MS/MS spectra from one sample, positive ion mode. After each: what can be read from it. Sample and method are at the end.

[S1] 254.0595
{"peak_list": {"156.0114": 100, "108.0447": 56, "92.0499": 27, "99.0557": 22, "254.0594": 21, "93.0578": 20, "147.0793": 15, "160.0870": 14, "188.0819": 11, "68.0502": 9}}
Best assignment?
Ion C10H12N3O3S+, likely [M+H]+ of C10H11N3O3S; structure open. Likely class: Benzene and substituted derivatives. Elutes at 4.5 min.
Peaks: 68.0502 = C4H6N+; 92.0499 = C6H6N+; 93.0578 = C6H7N+•; 99.0557 = C4H7N2O+; 108.0447 = C6H6NO+; 147.0793 = C8H9N3+•; 156.0114 = C6H6NO2S+ (C4H6N2O lost); 160.0870 = C9H10N3+ (CH2O3S lost); 188.0819 = C10H10N3O+ (H2O2S lost); 254.0594 = C10H12N3O3S+ (precursor)

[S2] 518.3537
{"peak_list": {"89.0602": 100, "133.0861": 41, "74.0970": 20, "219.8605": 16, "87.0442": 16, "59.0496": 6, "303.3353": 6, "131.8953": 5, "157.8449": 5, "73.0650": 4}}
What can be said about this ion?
Ion C23H52NO11+, likely [M+NH4]+ of C23H48O11; structure open. Likely class: Organooxygen compounds. Elutes at 4.6 min.
Peaks: 59.0496 = C3H7O+; 73.0650 = C4H9O+; 87.0442 = C4H7O2+; 89.0602 = C4H9O2+; 133.0861 = C6H13O3+

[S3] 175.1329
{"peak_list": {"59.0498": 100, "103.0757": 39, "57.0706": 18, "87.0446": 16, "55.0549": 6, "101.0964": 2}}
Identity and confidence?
The ion is C9H19O3+. Elutes at 4.7 min.
Peaks: 55.0549 = C4H7+; 57.0706 = C4H9+; 59.0498 = C3H7O+; 87.0446 = C4H7O2+ (C5H12O lost); 103.0757 = C5H11O2+ (C4H8O lost)

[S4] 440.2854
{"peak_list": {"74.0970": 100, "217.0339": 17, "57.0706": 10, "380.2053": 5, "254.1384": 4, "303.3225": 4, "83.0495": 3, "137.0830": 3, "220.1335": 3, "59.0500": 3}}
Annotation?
The ion is C20H42NO9+. This ion alone may not settle the call. Elutes at 4.8 min.
Peaks: 57.0706 = C4H9+; 74.0970 = C4H12N+; 217.0339 = C8H9O7+

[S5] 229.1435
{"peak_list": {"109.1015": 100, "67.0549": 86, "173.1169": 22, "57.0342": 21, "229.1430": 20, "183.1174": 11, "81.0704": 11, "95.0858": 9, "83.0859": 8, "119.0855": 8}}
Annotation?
Ion C12H21O4+, likely [M+H]+ of C12H20O4; structure open. Elutes at 4.5 min.
Peaks: 57.0342 = C3H5O+; 67.0549 = C5H7+; 81.0704 = C6H9+; 83.0859 = C6H11+; 95.0858 = C7H11+; 109.1015 = C8H13+; 119.0855 = C9H11+; 173.1169 = C9H17O3+ (C3H4O lost); 229.1430 = C12H21O4+ (precursor)

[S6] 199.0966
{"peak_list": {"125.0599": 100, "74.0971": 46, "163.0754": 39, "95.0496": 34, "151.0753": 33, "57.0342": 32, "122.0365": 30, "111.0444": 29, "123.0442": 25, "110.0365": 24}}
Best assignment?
C10H14O4, seen as [M+H]+. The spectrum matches Guaifenesin, COc1ccccc1OCC(O)CO (MSI level 2). Belongs to Phenol ethers. Elutes at 4.1 min.
Peaks: 57.0342 = C3H5O+; 95.0496 = C6H7O+; 110.0365 = C6H6O2+•; 111.0444 = C6H7O2+ (C4H8O2 lost); 122.0365 = C7H6O2+•; 123.0442 = C7H7O2+ (C3H8O2 lost); 125.0599 = C7H9O2+ (C3H6O2 lost); 151.0753 = C9H11O2+ (CH4O2 lost); 163.0754 = C10H11O2+ (2 H2O lost)

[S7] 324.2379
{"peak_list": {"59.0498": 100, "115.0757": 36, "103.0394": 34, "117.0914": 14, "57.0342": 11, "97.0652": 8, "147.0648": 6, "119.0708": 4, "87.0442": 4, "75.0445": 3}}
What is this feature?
Ion C15H34NO6+, likely [M+NH4]+ of C15H30O6; structure open. Elutes at 4.7 min.
Peaks: 57.0342 = C3H5O+; 59.0498 = C3H7O+; 97.0652 = C6H9O+; 103.0394 = C4H7O3+; 115.0757 = C6H11O2+; 117.0914 = C6H13O2+; 119.0708 = C5H11O3+; 147.0648 = C6H11O4+

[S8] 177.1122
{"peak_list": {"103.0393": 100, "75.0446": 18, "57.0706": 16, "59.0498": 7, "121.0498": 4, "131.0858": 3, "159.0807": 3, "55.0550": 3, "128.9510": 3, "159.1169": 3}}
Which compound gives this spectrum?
Ion C8H17O4+, likely [M+H]+ of C8H16O4; structure open. Elutes at 4.4 min.
Peaks: 57.0706 = C4H9+; 59.0498 = C3H7O+; 75.0446 = C3H7O2+; 103.0393 = C4H7O3+ (C4H10O lost)
Possible structures for C8H16O4 [M+H]+ (probability): (2-butoxyethoxy)acetic acid, CCCCOCCOCC(=O)O, p=0.19; 2-butoxyethyl 2-hydroxyacetate, CCCCOCCOC(=O)CO, p=0.03; other, p=0.78

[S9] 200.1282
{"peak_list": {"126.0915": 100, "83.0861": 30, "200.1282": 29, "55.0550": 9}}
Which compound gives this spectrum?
Ion C10H18NO3+, likely [M+H]+ of C10H17NO3; structure open. Elutes at 4.6 min.
Peaks: 55.0550 = C4H7+; 83.0861 = C6H11+; 126.0915 = C7H12NO+ (C3H6O2 lost); 200.1282 = C10H18NO3+ (precursor)

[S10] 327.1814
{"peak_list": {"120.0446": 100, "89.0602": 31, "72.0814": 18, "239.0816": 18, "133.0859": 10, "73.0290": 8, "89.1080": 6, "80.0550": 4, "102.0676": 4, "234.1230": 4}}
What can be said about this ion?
Ion C18H23N4O2+, likely [M+H]+ of C18H22N4O2; structure open. Likely class: Benzene and substituted derivatives. Elutes at 4.4 min.
Peaks: 72.0814 = C4H10N+; 73.0290 = C3H5O2+; 89.1080 = C4H13N2+; 120.0446 = C7H6NO+; 239.0816 = C14H11N2O2+ (C4H12N2 lost)

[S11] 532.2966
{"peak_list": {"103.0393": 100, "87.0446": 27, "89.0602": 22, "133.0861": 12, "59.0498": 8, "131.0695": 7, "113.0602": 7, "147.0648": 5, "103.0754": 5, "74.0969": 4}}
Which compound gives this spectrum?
Ion C22H46NO13+, likely [M+NH4]+ of C22H42O13; structure open. Likely class: Carboxylic acids and derivatives. Elutes at 4.1 min.
Peaks: 59.0498 = C3H7O+; 87.0446 = C4H7O2+; 89.0602 = C4H9O2+; 103.0393 = C4H7O3+; 103.0754 = C5H11O2+; 113.0602 = C6H9O2+; 131.0695 = C6H11O3+; 133.0861 = C6H13O3+; 147.0648 = C6H11O4+
Possible structures for C22H42O13 [M+NH4]+ (probability): COC(=O)CCOCCOCCOCCOCCOCCOCCOCCOCCOCC(=O)O, p=0.21; O=CCOCCOCCOCCOCCOCCOCCOCCOCCOCCOCC(=O)O, p=0.18; COC(=O)COCCOCCOCCOCCOCCOCCOCCOCCOCC(=O)OC, p=0.06; CC(=O)OCCOCCOCCOCCOCCOCCOCCOCCOCCOCC(=O)O, p=0.06; other, p=0.49

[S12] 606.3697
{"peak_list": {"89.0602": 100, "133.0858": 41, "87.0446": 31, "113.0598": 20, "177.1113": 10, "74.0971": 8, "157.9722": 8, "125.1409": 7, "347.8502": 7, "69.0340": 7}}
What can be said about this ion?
Ion C26H56NO14+, likely [M+NH4]+ of C26H52O14; structure open. Elutes at 4.3 min.
Peaks: 69.0340 = C4H5O+; 87.0446 = C4H7O2+; 89.0602 = C4H9O2+; 113.0598 = C6H9O2+; 133.0858 = C6H13O3+; 157.9722 = C4NO6+
Possible structures for C26H52O14 [M+NH4]+ (probability): COC(=O)CCOCCOCCOCCOCCOCCOCCOCCOCCOCCOCCOCCO, p=0.27; OCCOCCOCCOCCOCCOCCOC=COCCOCCOCCOCCOCCOCCO (in silico), p=0.04; CC(=O)OCCOCCOCCOCCOCCOCCOCCOCCOCCOCCOCCOCCO (in silico), p=0.03; other, p=0.66

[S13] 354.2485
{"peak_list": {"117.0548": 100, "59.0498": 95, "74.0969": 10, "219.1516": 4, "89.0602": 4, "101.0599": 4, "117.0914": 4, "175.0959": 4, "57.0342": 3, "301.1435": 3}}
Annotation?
Ion C16H36NO7+, likely [M+NH4]+ of C16H32O7; structure open. Elutes at 4.2 min.
Peaks: 59.0498 = C3H7O+; 89.0602 = C4H9O2+; 117.0548 = C5H9O3+
Possible structures for C16H32O7 [M+NH4]+ (probability): COCCOCCOCCOCCOCCC(=O)OC(C)(C)C, p=0.18; other, p=0.82

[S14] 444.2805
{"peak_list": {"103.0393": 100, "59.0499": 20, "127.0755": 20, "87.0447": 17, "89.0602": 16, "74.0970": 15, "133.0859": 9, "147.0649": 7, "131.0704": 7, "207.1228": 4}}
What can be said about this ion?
Ion C19H42NO10+, likely [M+NH4]+ of C19H38O10; structure open. Likely class: Carboxylic acids and derivatives. Elutes at 4.3 min.
Peaks: 59.0499 = C3H7O+; 87.0447 = C4H7O2+; 89.0602 = C4H9O2+; 103.0393 = C4H7O3+; 127.0755 = C7H11O2+; 131.0704 = C6H11O3+; 133.0859 = C6H13O3+; 147.0649 = C6H11O4+; 207.1228 = C9H19O5+
Possible structures for C19H38O10 [M+NH4]+ (probability): CC(C)(C)OC(=O)COCCOCCOCCOCCOCCOCCOCO (in silico), p=0.16; other, p=0.84

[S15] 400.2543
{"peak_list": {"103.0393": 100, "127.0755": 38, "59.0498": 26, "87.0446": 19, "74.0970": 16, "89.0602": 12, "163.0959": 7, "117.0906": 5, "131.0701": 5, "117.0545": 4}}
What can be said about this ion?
Ion C17H38NO9+, likely [M+NH4]+ of C17H34O9; structure open. Likely class: Carboxylic acids and derivatives. Elutes at 4.1 min.
Peaks: 59.0498 = C3H7O+; 87.0446 = C4H7O2+; 89.0602 = C4H9O2+; 103.0393 = C4H7O3+; 117.0545 = C5H9O3+; 117.0906 = C6H13O2+; 127.0755 = C7H11O2+; 131.0701 = C6H11O3+; 163.0959 = C7H15O4+

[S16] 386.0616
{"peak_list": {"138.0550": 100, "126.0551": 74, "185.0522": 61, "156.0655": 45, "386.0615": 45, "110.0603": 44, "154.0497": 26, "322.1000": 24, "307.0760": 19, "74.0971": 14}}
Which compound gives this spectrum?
Ion C15H14F2N3O5S+, likely [M+H]+ of C15H13F2N3O5S; structure open. Likely class: Benzimidazoles. Elutes at 4.6 min.
Peaks: 126.0551 = C6H8NO2+; 138.0550 = C7H8NO2+; 185.0522 = C8H7F2N2O+; 307.0760 = C14H11F2N3O3+•; 322.1000 = C15H14F2N3O3+ (O2S lost); 386.0615 = C15H14F2N3O5S+ (precursor)
Possible structures for C15H13F2N3O5S [M+H]+ (probability): COc1c(CS(=O)(=O)c2nc3ccc(OC(F)F)cc3[nH]2)[nH]ccc1=O (in silico), p=0.18; other, p=0.82

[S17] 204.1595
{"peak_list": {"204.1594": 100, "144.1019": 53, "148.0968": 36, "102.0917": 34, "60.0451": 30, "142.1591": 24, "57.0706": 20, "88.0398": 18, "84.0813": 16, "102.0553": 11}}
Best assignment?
Ion C10H22NO3+, likely [M+H]+ of C10H21NO3; structure open. Likely class: Carboxylic acids and derivatives. Elutes at 4.2 min.
Peaks: 57.0706 = C4H9+; 60.0451 = C2H6NO+; 84.0813 = C5H10N+; 88.0398 = C3H6NO2+; 102.0553 = C4H8NO2+; 102.0917 = C5H12NO+; 142.1591 = C9H20N+ (CH2O3 lost); 144.1019 = C7H14NO2+ (C3H8O lost); 148.0968 = C6H14NO3+ (C4H8 lost); 204.1594 = C10H22NO3+ (precursor)
Possible structures for C10H21NO3 [M+H]+ (probability): CCCC[N+]([O-])(CCCC)CC(=O)O (in silico), p=0.19; other, p=0.81

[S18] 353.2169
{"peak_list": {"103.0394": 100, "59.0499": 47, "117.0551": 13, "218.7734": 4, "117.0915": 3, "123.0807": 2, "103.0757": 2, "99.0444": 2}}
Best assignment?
The ion is C16H33O8+. Elutes at 4.5 min.
Peaks: 59.0499 = C3H7O+; 103.0394 = C4H7O3+; 117.0551 = C5H9O3+

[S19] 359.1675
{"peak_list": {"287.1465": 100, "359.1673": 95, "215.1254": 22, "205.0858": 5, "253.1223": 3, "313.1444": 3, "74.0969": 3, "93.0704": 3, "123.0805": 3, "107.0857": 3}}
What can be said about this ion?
Ion C15H28NaO8+, likely [M+Na]+ of C15H28O8; structure open. Elutes at 4.8 min.
Peaks: 205.0858 = C12H13O3+; 215.1254 = C9H20NaO4+; 287.1465 = C12H24NaO6+ (C3H4O2 lost); 359.1673 = C15H28NaO8+ (precursor)
Possible structures for C15H28O8 [M+Na]+ (probability): C=COCCOCCOCCOCCOCCOCCC(=O)O, p=0.18; O=C(O)CCOCCOCCCCCOCCOCCC(=O)O (in silico), p=0.03; other, p=0.79

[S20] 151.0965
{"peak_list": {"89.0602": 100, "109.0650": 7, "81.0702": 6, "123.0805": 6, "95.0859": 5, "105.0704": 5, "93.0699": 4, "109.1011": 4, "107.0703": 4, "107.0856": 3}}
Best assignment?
The ion is C6H15O4+. Likely class: Organooxygen compounds. Possibly formed in the source. Elutes at 4.4 min.
Peaks: 89.0602 = C4H9O2+ (C2H6O2 lost)

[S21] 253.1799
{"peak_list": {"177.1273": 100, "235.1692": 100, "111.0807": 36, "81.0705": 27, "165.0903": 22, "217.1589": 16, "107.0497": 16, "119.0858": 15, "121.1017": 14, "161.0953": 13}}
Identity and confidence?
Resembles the [M+H-H2O]+ spectrum of 5-hydroxyculmorin (CC1(C)C(O)CCC2(C)C3C(O)CC2(C)C(O)C31, m/z 237.1849); the precursor differs by +O. 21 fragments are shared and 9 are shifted. Ion formula C15H25O3+. The scaffold is a hypothesis. Elutes at 4.2 min.
Peaks: 81.0705 = C6H9+; 107.0497 = C7H7O+; 111.0807 = C7H11O+; 119.0858 = C9H11+; 121.1017 = C9H13+; 165.0903 = C10H13O2+ (C5H12O lost); 177.1273 = C12H17O+ (C3H8O2 lost); 217.1589 = C15H21O+ (2 H2O lost); 235.1692 = C15H23O2+ (H2O lost)

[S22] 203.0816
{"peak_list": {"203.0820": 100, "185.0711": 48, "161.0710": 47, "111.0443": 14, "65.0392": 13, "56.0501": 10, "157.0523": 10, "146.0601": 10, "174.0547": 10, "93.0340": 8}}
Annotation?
The ion is C11H11N2O2+. Elutes at 4.7 min.
Peaks: 56.0501 = C3H6N+; 65.0392 = C5H5+; 93.0340 = C6H5O+; 111.0443 = C6H7O2+ (C5H4N2 lost); 146.0601 = C9H8NO+ (C2H3NO lost); 157.0523 = C10H7NO+•; 161.0710 = C9H9N2O+ (C2H2O lost); 174.0547 = C10H8NO2+ (CH3N lost); 185.0711 = C11H9N2O+ (H2O lost); 203.0820 = C11H11N2O2+ (precursor)

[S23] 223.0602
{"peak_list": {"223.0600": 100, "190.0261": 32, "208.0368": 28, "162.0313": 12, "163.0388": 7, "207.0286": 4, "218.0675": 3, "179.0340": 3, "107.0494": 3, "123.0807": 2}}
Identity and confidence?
Ion C11H11O5+, likely [M+H]+ of C11H10O5; structure open. Elutes at 4.4 min.
Peaks: 107.0494 = C7H7O+; 123.0807 = C8H11O+ (C3O4 lost); 162.0313 = C9H6O3+•; 163.0388 = C9H7O3+ (C2H4O2 lost); 179.0340 = C9H7O4+ (C2H4O lost); 190.0261 = C10H6O4+•; 207.0286 = C10H7O5+ (CH4 lost); 208.0368 = C10H8O5+•; 223.0600 = C11H11O5+ (precursor)
Possible structures for C11H10O5 [M+H]+ (probability): Fraxidin, COc1cc2ccc(=O)oc2c(O)c1OC, p=0.06; Isofraxidin, COc1cc2ccc(=O)oc2c(OC)c1O, p=0.05; 6-hydroxy-7,8-dimethoxycoumarin, COc1c(O)cc2ccc(=O)oc2c1OC, p=0.03; other, p=0.86

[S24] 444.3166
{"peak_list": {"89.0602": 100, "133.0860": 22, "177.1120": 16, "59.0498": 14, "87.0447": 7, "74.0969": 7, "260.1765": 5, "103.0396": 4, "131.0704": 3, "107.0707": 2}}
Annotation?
Ion C20H46NO9+, likely [M+NH4]+ of C20H42O9; structure open. Likely class: Organooxygen compounds. Elutes at 4.8 min.
Peaks: 59.0498 = C3H7O+; 87.0447 = C4H7O2+; 89.0602 = C4H9O2+; 133.0860 = C6H13O3+; 177.1120 = C8H17O4+
Possible structures for C20H42O9 [M+NH4]+ (probability): CC(O)COC(C)COC(C)COC(C)COCCOCCOCCOCCO (in silico), p=0.12; CC(CO)OCC(C)OCC(C)OCC(C)OCCOCCOCCOCCO (in silico), p=0.09; other, p=0.79

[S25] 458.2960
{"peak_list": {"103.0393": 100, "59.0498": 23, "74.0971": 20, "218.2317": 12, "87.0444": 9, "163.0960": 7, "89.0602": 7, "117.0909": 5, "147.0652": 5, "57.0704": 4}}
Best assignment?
Ion C20H44NO10+, likely [M+NH4]+ of C20H40O10; structure open. Elutes at 4.9 min.
Peaks: 59.0498 = C3H7O+; 87.0444 = C4H7O2+; 89.0602 = C4H9O2+; 103.0393 = C4H7O3+; 117.0909 = C6H13O2+; 147.0652 = C6H11O4+; 163.0960 = C7H15O4+
Possible structures for C20H40O10 [M+NH4]+ (probability): CC(C)(C)OC(=O)COCCOCCOCCOCCOCCOCCOCCO, p=0.44; CCCCOC(=O)COCCOCCOCCOCCOCCOCCOCCO, p=0.04; other, p=0.52

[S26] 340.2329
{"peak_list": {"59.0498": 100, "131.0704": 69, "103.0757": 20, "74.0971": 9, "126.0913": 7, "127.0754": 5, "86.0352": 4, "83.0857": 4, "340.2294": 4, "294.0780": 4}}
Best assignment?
Ion C15H34NO7+, likely [M+NH4]+ of C15H30O7; structure open. Elutes at 4.8 min.
Peaks: 59.0498 = C3H7O+; 83.0857 = C6H11+; 103.0757 = C5H11O2+; 127.0754 = C7H11O2+; 131.0704 = C6H11O3+; 340.2294 = C15H34NO7+ (precursor)
Possible structures (probability): COCCOCCOCCOCCOCC(=O)OC(C)(C)C as [M+NH4]+, p=0.07; COCCOCCOCCOCCOCCOCCOCCN as [M+H]+, p=0.05; other, p=0.88

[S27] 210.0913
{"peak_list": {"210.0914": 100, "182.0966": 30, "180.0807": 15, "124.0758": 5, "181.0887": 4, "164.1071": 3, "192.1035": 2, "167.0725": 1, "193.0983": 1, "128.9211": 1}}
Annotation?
The ion is C14H12NO+. Possibly formed in the source. Elutes at 4.1 min.
Peaks: 180.0807 = C13H10N+ (CH2O lost); 181.0887 = C13H11N+•; 182.0966 = C13H12N+ (CO lost); 210.0914 = C14H12NO+ (precursor)

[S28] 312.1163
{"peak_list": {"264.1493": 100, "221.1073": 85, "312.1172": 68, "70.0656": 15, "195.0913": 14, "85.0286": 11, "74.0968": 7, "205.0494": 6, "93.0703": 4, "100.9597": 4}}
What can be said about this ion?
Ion C17H18N3OS+, likely [M+H]+ of C17H17N3OS; structure open. Likely class: Benzothiazepines. Elutes at 4.7 min.
Peaks: 70.0656 = C4H8N+; 93.0703 = C7H9+; 195.0913 = C13H11N2+; 221.1073 = C15H13N2+ (C2H5NOS lost); 264.1493 = C17H18N3+ (OS lost); 312.1172 = C17H18N3OS+ (precursor)
Possible structures for C17H17N3OS [M+H]+ (probability): 6-piperazin-1-ylbenzo[b][1,4]benzothiazepine 11-oxide, O=S1c2ccccc2N=C(N2CCNCC2)c2ccccc21, p=0.59; other, p=0.41

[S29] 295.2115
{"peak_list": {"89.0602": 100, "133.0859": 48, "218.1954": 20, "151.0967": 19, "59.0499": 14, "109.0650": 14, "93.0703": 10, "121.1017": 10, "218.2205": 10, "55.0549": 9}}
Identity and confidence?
Ion C14H31O6+, likely [M+H]+ of C14H30O6; structure open. Elutes at 4.5 min.
Peaks: 55.0549 = C4H7+; 59.0499 = C3H7O+; 89.0602 = C4H9O2+; 93.0703 = C7H9+; 109.0650 = C7H9O+; 121.1017 = C9H13+; 133.0859 = C6H13O3+; 151.0967 = C6H15O4+

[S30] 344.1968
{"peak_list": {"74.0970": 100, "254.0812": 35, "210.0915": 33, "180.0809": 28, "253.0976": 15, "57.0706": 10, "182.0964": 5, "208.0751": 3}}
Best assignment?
No annotation. Elutes at 4.1 min.

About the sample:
Source given for the study: environmental samples
MS platform: Q Exactive HF
Study design: Comparison of three solid phase extraction sorbents (C18, HLB, PPL) for extracting dissolved organic matter from river water for non-targeted LC-MS/MS. Two water types (RH2O and aH2O) were extracted with each sorbent, alongside blanks and a QC mix.
Preparation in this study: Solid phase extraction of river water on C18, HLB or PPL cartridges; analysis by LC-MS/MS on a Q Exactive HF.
Material: river water dissolved organic matter
Extract: PPL solid phase extraction
Data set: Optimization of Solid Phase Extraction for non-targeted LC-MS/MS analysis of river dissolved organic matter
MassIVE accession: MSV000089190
